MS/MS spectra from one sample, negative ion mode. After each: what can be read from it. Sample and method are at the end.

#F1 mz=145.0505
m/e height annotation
56.996 25
77.075 22
83.050 60 C5H7O-
99.082 20
101.060 100 C5H9O2-
145.051 55 C6H9O4- precursor
Best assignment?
Composition C6H9O4-; not identified further. (p = 1.00). It comes off at 16.6 min. CE 40.

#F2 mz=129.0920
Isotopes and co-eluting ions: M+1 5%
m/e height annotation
59.014 2 C2H3O2-
85.029 2 C4H5O2-
129.092 100 C7H13O2- precursor
Which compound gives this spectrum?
Ion C7H13O2-, likely [M-H]- of C7H14O2; structure open. (p = 0.94). It comes off at 16.6 min. CE 40.

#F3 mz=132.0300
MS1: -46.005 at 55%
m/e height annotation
53.971 11
63.024 10
67.030 12
83.054 11
83.925 11
88.040 100 C3H6NO2-
100.937 11
115.003 33 C4H3O4-
115.921 11
132.030 50 C4H6NO4- precursor
Best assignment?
Composition C4H6NO4-; not identified further. Class: Carboxylic acids and derivatives. (p = 1.00). It comes off at 16.7 min. CE 40.

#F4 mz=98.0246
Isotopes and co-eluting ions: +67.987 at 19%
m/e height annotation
68.014 2 C3H2NO-
70.030 4 C3H4NO-
74.050 2
98.025 100 C4H4NO2- precursor
Best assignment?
Composition C4H4NO2-; not identified further. (p = 0.99). It comes off at 16.7 min. CE 40.

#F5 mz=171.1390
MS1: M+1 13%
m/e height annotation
59.014 1 C2H3O2-
67.073 1
71.050 1 C4H7O-
78.959 1
96.960 1
127.077 5 C7H11O2-
127.113 1 C8H15O-
171.139 100 C10H19O2- precursor
Identity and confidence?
Ion C10H19O2-, likely [M-H]- of C10H20O2; structure open. (p = 0.99). It comes off at 16.7 min. CE 40.

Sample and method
Instrument: Thermo Q Exactive HF-X Orbitrap
Preparation in this study: Tissue (10 mg) extracted in 80% methanol with heavy-labelled internal standards; HILIC ZIC-pHILIC pH 9; Q Exactive HF-X, positive/negative polarity switching, full MS; pooled QC injected regularly.
Run type: pooled QC
Method: data-dependent MS/MS, negative mode
Run details: material: Brain; chromatography: HILIC; SeQuant ZIC- pHILIC (150 x 2.1mm,5um)
Study: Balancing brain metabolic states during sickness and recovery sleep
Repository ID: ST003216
